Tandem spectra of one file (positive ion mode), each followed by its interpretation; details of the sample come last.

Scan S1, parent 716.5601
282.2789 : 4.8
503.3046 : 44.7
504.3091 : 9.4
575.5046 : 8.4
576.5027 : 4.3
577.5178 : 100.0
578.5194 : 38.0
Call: Unassigned. Retention 29.6 min.

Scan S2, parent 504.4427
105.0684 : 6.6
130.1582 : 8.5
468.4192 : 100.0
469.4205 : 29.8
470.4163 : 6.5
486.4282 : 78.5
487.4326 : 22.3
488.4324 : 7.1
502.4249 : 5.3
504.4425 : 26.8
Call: C32H58NO3+; most likely C32H57NO3 as [M+H]+. No structure assigned. Class: Steroids and steroid derivatives. Retention 30.3 min.
Possible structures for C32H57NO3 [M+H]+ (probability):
0.08 EiM08-21975, CC(C)CCCC(C)NC(=O)CCC(C)C1CCC2C3C(O)CC4CC(O)CCC4(C)C3CCC12C
0.04 CCCCCCCCNC(=O)CCC(C)C1CCC2C3C(O)CC4CC(O)CCC4(C)C3CCC12C (in silico)
0.03 CCCCCCCCNC(=O)CCC(C)C1CCC2C3CCC4CC(O)CCC4(C)C3CC(O)C12C (in silico)
0.85 something else
Peak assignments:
504.4425 precursor
486.4282 C32H56NO2+ (loss of H2O)
468.4192 C32H54NO+ (loss of 2 H2O)
130.1582 C8H20N+
105.0684 C8H9+

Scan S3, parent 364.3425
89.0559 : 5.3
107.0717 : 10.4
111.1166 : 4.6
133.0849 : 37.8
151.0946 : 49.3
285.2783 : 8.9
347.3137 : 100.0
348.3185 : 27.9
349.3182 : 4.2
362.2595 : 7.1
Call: C20H46NO4+; most likely C20H42O4 as [M+NH4]+. No structure assigned. Class: Organooxygen compounds. Retention 30.7 min.
Possible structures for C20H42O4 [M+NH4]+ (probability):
0.47 2-[2-(2-tetradecoxyethoxy)ethoxy]ethanol, CCCCCCCCCCCCCCOCCOCCOCCO
0.53 something else
Peak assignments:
347.3137 C20H43O4+ (loss of NH3)
285.2783 C18H37O2+ (loss of C2H9NO2)
151.0946 C6H15O4+
111.1166 C8H15+

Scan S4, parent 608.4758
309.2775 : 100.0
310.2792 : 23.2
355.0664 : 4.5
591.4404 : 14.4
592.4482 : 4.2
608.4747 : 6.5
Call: C32H66NO9+; most likely C32H62O9 as [M+NH4]+. No structure assigned. Class: Fatty Acyls. Retention 31.6 min.
Possible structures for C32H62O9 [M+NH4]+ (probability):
0.17 CCCCCCCCC=CCCCCCCCC(=O)OCCOCCOCCOCCOCCOCCOCCO (in silico)
0.83 something else
Peak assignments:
608.4747 precursor
591.4404 C32H63O9+ (loss of NH3)
309.2775 C20H37O2+

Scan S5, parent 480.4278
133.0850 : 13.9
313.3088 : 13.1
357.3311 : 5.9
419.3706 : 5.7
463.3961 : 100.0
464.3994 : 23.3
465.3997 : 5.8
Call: C26H58NO6+; most likely C26H54O6 as [M+NH4]+. No structure assigned. Class: Organooxygen compounds. Retention 33.1 min.
Possible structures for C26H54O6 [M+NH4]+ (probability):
0.46 2-[2-[2-[2-(2-hexadecoxyethoxy)ethoxy]ethoxy]ethoxy]ethanol, CCCCCCCCCCCCCCCCOCCOCCOCCOCCOCCO
0.54 something else
Peak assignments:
463.3961 C26H55O6+ (loss of NH3)
419.3706 C24H51O5+ (loss of C2H7NO)

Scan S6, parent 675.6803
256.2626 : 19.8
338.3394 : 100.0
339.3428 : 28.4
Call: Ion formula C44H87N2O2+; adduct and structure open. Retention 33.5 min.
Possible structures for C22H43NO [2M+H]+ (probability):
0.30 N-cyclohexylhexadecanamide, CCCCCCCCCCCCCCCC(=O)NC1CCCCC1
0.70 something else
Peak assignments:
338.3394 C22H44NO+
256.2626 C16H34NO+

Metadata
MS platform: micrOTOF-Q II
Preparation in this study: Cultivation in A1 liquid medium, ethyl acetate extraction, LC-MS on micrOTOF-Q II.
Material: bacterial culture extract
Extract: ethyl acetate
Medium: A1 liquid medium
Method: micrOTOF-Q II
Run type: medium control
Study: Marine Bacteria from Sao / Brazil
